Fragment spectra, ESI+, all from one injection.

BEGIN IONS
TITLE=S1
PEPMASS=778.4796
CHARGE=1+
87.044 6 C4H7O2+
89.060 32 C4H9O2+
97.102 6 C7H13+
99.045 3
125.096 7 C8H13O+
133.086 21
177.112 5 C8H17O4+
197.117 4
215.128 100 C11H19O4+
216.131 14
241.143 4
259.154 19 C13H23O5+
303.180 11 C15H27O6+
347.206 6 C17H31O7+
END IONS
C35H72NO17+; most likely C35H68O17 as [M+NH4]+. No structure assigned. Retention 3.6 min.
Candidates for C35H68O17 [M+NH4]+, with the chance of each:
  O=C(O)CCCCCCCC(=O)OCCOCCOCCOCCOCCOCCOCCOCCOCCOCCOCCOCCOCCO (in silico): 0.22
  none of these: 0.78

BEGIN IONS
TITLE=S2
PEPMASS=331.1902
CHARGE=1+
81.070 5 C6H9+
93.070 5 C7H9+
95.086 6 C7H11+
97.065 3
99.044 4 C5H7O2+
107.086 4 C8H11+
109.101 5 C8H13+
121.101 3
137.059 14 C8H9O2+
143.085 3
145.065 7 C10H9O+
149.060 5 C9H9O2+
149.096 3
157.065 3
157.101 5 C12H13+
159.116 3
161.096 4
167.070 15 C9H11O3+
171.080 7 C12H11O+
199.148 6 C15H19+
203.106 100 C13H15O2+
204.110 18
211.074 5
215.107 7 C14H15O2+
227.143 8 C16H19O+
267.173 5 C19H23O+ loss of CH2O2 + H2O
269.190 6 C19H25O+ loss of CH2O3
285.184 6 C19H25O2+ loss of CH2O2
287.199 3
288.099 6
313.180 5 C20H25O3+ loss of H2O
315.194 3
331.189 96 C20H27O4+ precursor
END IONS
The ion is C20H27O4+. Retention 4.0 min.

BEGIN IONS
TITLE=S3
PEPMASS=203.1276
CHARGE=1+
79.055 8 C6H7+
81.070 7 C6H9+
83.086 61 C6H11+
84.089 6
93.070 11 C7H9+
95.086 5 C7H11+
97.102 75 C7H13+
98.105 7
107.086 28 C8H11+ loss of C2H8O4
108.089 3
111.081 33 C7H11O+ loss of C3H8O3
112.084 3
117.070 4 C9H9+ loss of CH10O4
121.065 4
125.096 100 C8H13O+ loss of C2H6O3
126.099 12
129.091 7
135.080 20 C9H11O+ loss of CH8O3
139.075 20
145.065 5
145.101 4
153.091 15 C9H13O2+ loss of CH6O2
157.086 19
157.122 13 C9H17O2+ loss of CH2O2
158.089 3
171.101 4 C9H15O3+ loss of CH4O
173.059 3
175.075 3
189.112 3 C9H17O4+ loss of CH2
203.127 56 C10H19O4+ precursor
END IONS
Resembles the [M+H]+ spectrum of Azelaic acid (O=C(O)CCCCCCCC(=O)O, m/z 189.1121); the precursor differs by +CH2. Ion C10H19O4+, neutral C10H18O4. Treat the relationship as a lead only. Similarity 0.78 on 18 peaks. Retention 3.6 min.

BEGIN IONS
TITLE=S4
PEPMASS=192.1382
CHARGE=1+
91.055 3 C7H7+
100.076 7 C5H10NO+ loss of C7H8
105.070 4
109.065 3 C7H9O+ loss of C5H9N
119.049 100 C8H7O+ loss of C4H11N
120.052 10
133.065 5
133.101 4
161.059 7
192.138 90 C12H18NO+ precursor
END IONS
DEET, C12H17NO, [M+H]+, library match (level 2). SMILES N(CC)(CC)C(=O)c1cccc(C)c1. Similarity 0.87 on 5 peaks. Retention 3.9 min.

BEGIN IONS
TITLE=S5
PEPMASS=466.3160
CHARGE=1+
76.040 17 C2H6NO2+
81.070 4 C6H9+
85.065 4
95.086 5 C7H11+
105.070 4 C8H9+
107.086 6 C8H11+
119.086 5 C9H11+
133.101 4
145.101 5 C11H13+
147.117 5 C11H15+
157.101 5 C12H13+
158.081 17 C7H12NO3+
159.117 8 C12H15+
161.132 4 C12H17+
171.117 4 C13H15+
185.132 6 C14H17+
199.148 12 C15H19+
209.132 25 C16H17+
210.135 5
211.148 7 C16H19+
213.163 15 C16H21+
223.148 5 C17H19+
225.163 7 C17H21+
227.143 19 C16H19O+
227.178 10
228.146 4
241.194 6 C18H25+
295.241 4
319.241 34 C24H31+
320.245 11
337.252 62 C24H33O+
338.255 20
412.284 100 C26H38NO3+ loss of 3 H2O
413.287 34
430.294 18 C26H40NO4+ loss of 2 H2O
431.298 7
END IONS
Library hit: glycocholic acid; C26H43NO6; [M+H]+; CC(CCC(=O)NCC(=O)O)C1CCC2C3C(O)CC4CC(O)CCC4(C)C3CC(O)C12C. Regioisomers cannot be ruled out by MS2. Retention 3.9 min.

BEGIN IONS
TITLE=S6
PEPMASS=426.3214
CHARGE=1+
81.070 3 C6H9+
95.086 3 C7H11+
107.086 5 C8H11+
133.101 3
145.101 4 C11H13+
147.117 4 C11H15+
159.117 5 C12H15+
199.148 4 C15H19+
213.163 6 C16H21+
227.143 3 C16H19O+
227.179 3 C17H23+
245.153 6
319.241 4
337.252 7 C24H33O+ loss of H11NO4
355.262 100 C24H35O2+ loss of H9NO3
356.266 34
357.270 3
373.273 32 C24H37O3+ loss of 2 H2O + NH3
374.276 10
END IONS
cholic acid, C24H40O5, [M+NH4]+, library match (level 2). SMILES CC(CCC(=O)O)C1CCC2C3C(O)CC4CC(O)CCC4(C)C3CC(O)C12C. Retention 4.3 min.

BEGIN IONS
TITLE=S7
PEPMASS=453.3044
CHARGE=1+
89.060 7 C4H9O2+
109.101 4
133.086 4
171.138 100 C10H19O2+
172.141 12
END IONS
The ion is C22H45O9+. Retention 4.6 min.

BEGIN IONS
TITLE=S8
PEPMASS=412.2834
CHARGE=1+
76.040 44 C2H6NO2+
81.070 27 C6H9+
85.065 16 C5H9O+
87.045 29 C4H7O2+
93.070 19 C7H9+
95.086 29 C7H11+
99.044 20 C5H7O2+
105.070 19 C8H9+
107.086 39 C8H11+
109.101 23 C8H13+
119.086 20 C9H11+
121.101 18 C9H13+
123.081 25 C8H11O+
125.096 27 C8H13O+
131.085 14 C10H11+
133.101 17
143.107 21 C8H15O2+
145.101 17 C11H13+
147.116 17 C11H15+
149.096 14 C10H13O+
157.103 14
158.081 34 C7H12NO3+
159.117 21 C12H15+
185.132 15 C14H17+
199.151 20
209.133 44 C16H17+
211.148 16 C16H19+
213.163 33 C16H21+
225.164 14 C17H21+
227.144 31
227.179 17 C17H23+
319.242 55 C24H31+ loss of C2H7NO3
320.245 19
337.252 92 C24H33O+ loss of C2H5NO2
338.256 30
412.284 100 C26H38NO3+ precursor
END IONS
The ion is C26H38NO3+. May be an in-source fragment. May be an in-source fragment of S5. Retention 3.9 min.

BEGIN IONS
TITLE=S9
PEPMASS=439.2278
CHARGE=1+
81.070 2 C6H9+
83.086 1 C6H11+
85.066 1
89.060 1 C4H9O2+
93.070 2 C7H9+
95.050 2 C6H7O+
95.086 3 C7H11+
97.066 1
97.101 2 C7H13+
99.044 1 C5H7O2+
105.070 1 C8H9+
107.086 2 C8H11+
109.065 1 C7H9O+
109.101 4 C8H13+
119.086 1 C9H11+
121.102 1
123.080 1 C8H11O+
125.096 3 C8H13O+
131.085 1 C10H11+
133.086 1
133.103 1
135.082 1
149.096 1 C10H13O+
155.106 1 C9H15O2+
161.096 1 C11H13O+
173.119 2
189.112 2 C9H17O4+
195.099 5 C9H16NaO3+
211.094 10 C9H16NaO4+
229.143 3 C12H21O4+
245.142 1
251.125 6 C12H20NaO4+
252.130 1
267.120 7 C12H20NaO5+
268.128 1
439.229 100 C21H36NaO8+ precursor
END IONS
C21H36NaO8+; most likely C21H36O8 as [M+Na]+. No structure assigned. Retention 4.3 min.

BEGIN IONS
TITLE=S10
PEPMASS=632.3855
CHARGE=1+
83.086 6 C6H11+
87.045 5 C4H7O2+
89.060 31 C4H9O2+
99.044 4
111.081 5 C7H11O+
133.086 21
177.112 6 C8H17O4+
183.101 7 C10H15O3+
201.112 100 C10H17O4+
202.115 11
245.138 21 C12H21O5+
289.164 15 C14H25O6+
333.191 7 C16H29O7+
597.347 5 C28H53O13+ loss of H2O + NH3
END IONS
C28H58NO14+; most likely C28H54O14 as [M+NH4]+. No structure assigned. Retention 3.3 min.
Candidates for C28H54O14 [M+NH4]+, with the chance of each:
  O=C(CCCCCCC(=O)OCCOCCOCCOCCOCCO)OCCOCCOCCOCCOCCO (in silico): 0.13
  O=C(O)CCCCCCC(=O)OCCOCCOCCOCCOCCOCCOCCOCCOCCOCCO (in silico): 0.06
  none of these: 0.81

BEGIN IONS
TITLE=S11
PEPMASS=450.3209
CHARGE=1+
76.040 18 C2H6NO2+
81.070 6 C6H9+
93.070 5 C7H9+
95.086 7 C7H11+
107.086 9 C8H11+
109.101 6 C8H13+
119.085 5 C9H11+
121.101 8 C9H13+
125.096 4 C8H13O+
133.101 6
135.117 10 C10H15+
145.101 4 C11H13+
147.116 8 C11H15+
149.132 7 C11H17+
158.081 11 C7H12NO3+
159.116 6 C12H15+
161.132 8 C12H17+
175.148 6 C13H19+
177.127 5 C12H17O+
187.148 4 C14H19+
201.163 7 C15H21+
203.143 5 C14H19O+
211.148 9 C16H19+
213.163 5 C16H21+
215.179 15 C16H23+
225.163 6 C17H21+
227.179 4 C17H23+
229.158 8 C16H21O+
229.194 5
243.173 5 C17H23O+
321.257 22 C24H33+
322.260 8
339.267 33 C24H35O+
340.271 11
414.299 100 C26H40NO3+ loss of 2 H2O
415.302 38
END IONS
Glycoursodeoxycholic acid, CC(CCC(=O)NCC(=O)O)C1CCC2C3C(O)CC4CC(O)CCC4(C)C3CCC12C or a close isomer (C26H43NO5, [M+H]+). Retention 4.5 min.

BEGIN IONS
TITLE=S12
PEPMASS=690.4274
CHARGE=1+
87.044 4
89.060 28 C4H9O2+
97.101 5 C7H13+
125.096 7 C8H13O+
133.086 18
177.112 5 C8H17O4+
215.128 100 C11H19O4+
216.131 13
259.154 17 C13H23O5+
260.157 3
303.180 12 C15H27O6+
347.206 6 C17H31O7+
END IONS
C31H64NO15+; most likely C31H60O15 as [M+NH4]+. No structure assigned. Retention 3.5 min.
Candidates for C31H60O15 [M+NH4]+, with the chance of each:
  O=C(O)CCCCCCCC(=O)OCCOCCOCCOCCOCCOCCOCCOCCOCCOCCOCCO (in silico): 0.20
  none of these: 0.80

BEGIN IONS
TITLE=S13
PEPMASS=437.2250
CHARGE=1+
79.055 16
81.070 40 C6H9+
83.050 18 C5H7O+
83.086 27 C6H11+
85.066 16
89.061 27
93.071 40
95.050 20 C6H7O+
95.086 37 C7H11+
97.066 16
97.103 32
99.046 22
107.087 35
109.066 18
109.101 30 C8H13+
111.082 17
119.087 15
121.101 19 C9H13+
123.082 15
125.096 48 C8H13O+
133.086 19
133.103 17
135.082 18
145.103 14
146.982 50 C2H5NaO4P+
149.098 16
153.093 14
157.083 72 C6H14NaO3+
159.117 18 C12H15+
165.093 15
189.114 23
219.042 36
221.055 34 C6H15NaO5P+
227.127 25 C12H19O4+
237.049 49 C6H15NaO6P+
337.138 100 C12H27NaO7P+
END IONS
C18H39NaO8P+; most likely C18H39O8P as [M+Na]+. No structure assigned. Class: Organic phosphoric acids and derivatives. Retention 4.5 min.
Candidates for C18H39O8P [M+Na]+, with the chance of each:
  bis(2-butoxyethyl) 2-(3-hydroxybutoxy)ethyl phosphate, CCCCOCCOP(=O)(OCCOCCCC)OCCOCCC(C)O: 0.09
  bis(2-butoxyethyl) 2-(4-hydroxybutoxy)ethyl phosphate, CCCCOCCOP(=O)(OCCOCCCC)OCCOCCCCO: 0.09
  none of these: 0.82

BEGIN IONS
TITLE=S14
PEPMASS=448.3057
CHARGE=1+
76.040 23 C2H6NO2+
81.070 6 C6H9+
85.065 5 C5H9O+
95.086 8 C7H11+
105.070 6 C8H9+
107.086 9 C8H11+
109.101 6 C8H13+
119.086 9 C9H11+
121.101 6 C9H13+
133.101 7
145.101 7 C11H13+
147.117 7 C11H15+
157.101 7 C12H13+
158.081 21 C7H12NO3+
159.117 11 C12H15+
171.116 6 C13H15+
185.132 7 C14H17+
199.148 13 C15H19+
209.132 29 C16H17+
211.148 10 C16H19+
213.163 18 C16H21+
223.148 5 C17H19+
225.163 9 C17H21+
227.143 20 C16H19O+
227.178 13 C17H23+
241.194 7 C18H25+
295.241 6 C22H31+
319.241 40 C24H31+
320.245 12
333.167 9
337.252 70 C24H33O+
338.255 23
412.284 100 C26H38NO3+ loss of 2 H2O
413.287 37
430.295 12 C26H40NO4+ loss of H2O
431.298 6
END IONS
[M+H-H2O]+ of glycocholic acid (C26H43NO6); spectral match. CC(CCC(=O)NCC(=O)O)C1CCC2C3C(O)CC4CC(O)CCC4(C)C3CC(O)C12C Isomers are not excluded. Retention 3.9 min.

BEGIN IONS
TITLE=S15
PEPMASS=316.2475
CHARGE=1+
81.070 35 C6H9+
83.087 16
85.065 20 C5H9O+
91.055 74 C7H7+
93.070 55 C7H9+
95.086 100 C7H11+
97.102 16
99.045 16
99.082 16
107.086 34 C8H11+
109.065 40 C7H9O+
109.101 34 C8H13+
111.081 28 C7H11O+
113.096 22 C7H13O+
119.087 17
121.066 16
121.101 26 C9H13+
123.081 33 C8H11O+
125.096 25 C8H13O+
131.086 27 C10H11+
133.101 27
135.118 16
137.097 15
141.093 17
145.103 17
149.061 15
149.096 18 C10H13O+
159.117 19 C12H15+
171.119 22
185.081 23
226.216 41 C14H28NO+ loss of C3H6O3
242.175 31 C13H24NO3+ loss of C4H10O
253.197 25
271.210 16
277.179 47
299.205 48
END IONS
The ion is C17H34NO4+. Retention 4.0 min.

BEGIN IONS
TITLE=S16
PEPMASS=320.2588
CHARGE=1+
81.070 2 C6H9+
91.055 45 C7H7+
92.058 3
93.071 2
95.050 2 C6H7O+
95.086 3 C7H11+
97.066 2
99.044 3 C5H7O2+
99.082 2
105.071 2
107.086 2 C8H11+
109.065 3 C7H9O+
109.102 2 C8H13+
111.080 2 C7H11O+
119.086 2 C9H11+
121.103 2
123.082 2
127.077 1
133.101 2
135.082 2
137.098 2
147.118 1
149.096 2 C10H13O+
151.113 1
228.195 24 C13H26NO2+ loss of C7H8
229.199 4
303.163 2
303.200 2
320.258 100 C20H34NO2+ precursor
END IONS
C20H34NO2+; most likely C20H34NO2 as [M]+. No structure assigned. Retention 3.6 min.
Candidates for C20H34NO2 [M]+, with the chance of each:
  C[N+](C)(CCCCCCCCCCC(=O)O)Cc1ccccc1 (in silico): 0.21
  none of these: 0.79

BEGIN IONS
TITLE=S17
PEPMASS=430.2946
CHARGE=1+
76.040 30 C2H6NO2+
81.070 14 C6H9+
89.060 9
93.070 9 C7H9+
95.086 13 C7H11+
99.044 8 C5H7O2+
105.070 9 C8H9+
107.086 20 C8H11+
109.101 10 C8H13+
119.086 18 C9H11+
121.101 10 C9H13+
123.080 8 C8H11O+
125.096 10 C8H13O+
133.101 10
145.101 11 C11H13+
147.117 10 C11H15+
149.060 12 C9H9O2+
157.101 11 C12H13+
158.081 28 C7H12NO3+
159.117 13 C12H15+
199.148 17 C15H19+
209.132 30 C16H17+
211.148 10 C16H19+
213.163 21 C16H21+
225.164 10 C17H21+
227.144 22
227.179 15 C17H23+
241.195 10 C18H25+
319.241 45 C24H31+
320.245 14
337.252 75 C24H33O+ loss of C2H7NO3
338.255 23
412.284 100 C26H38NO3+ loss of H2O
413.287 35
414.297 9
430.295 13 C26H40NO4+ precursor
END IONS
The ion is C26H40NO4+. Retention 3.9 min.

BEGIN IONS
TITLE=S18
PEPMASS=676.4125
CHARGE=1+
83.086 7 C6H11+
87.044 5 C4H7O2+
89.060 38 C4H9O2+
99.045 4
111.081 4 C7H11O+
133.086 23
177.112 6 C8H17O4+
183.101 7 C10H15O3+
201.112 100 C10H17O4+
202.115 12
245.138 20 C12H21O5+
246.141 3
289.164 15 C14H25O6+
333.190 8 C16H29O7+
END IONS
C30H62NO15+; most likely C30H58O15 as [M+NH4]+. No structure assigned. Retention 3.3 min.
Candidates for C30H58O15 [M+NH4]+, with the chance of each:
  O=C(O)CCCCCCC(=O)OCCOCCOCCOCCOCCOCCOCCOCCOCCOCCOCCO (in silico): 0.07
  O=C(CCCCCCC(=O)OCCOCCOCCOCCOCCOCCO)OCCOCCOCCOCCOCCO (in silico): 0.04
  none of these: 0.89

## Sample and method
Listed for the study as a whole: Homo sapiens, environmental samples
Mass spectrometer: Orbitrap (Q-Exactive)
Study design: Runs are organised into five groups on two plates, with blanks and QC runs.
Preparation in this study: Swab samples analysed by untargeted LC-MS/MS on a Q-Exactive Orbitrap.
This injection: material: swab
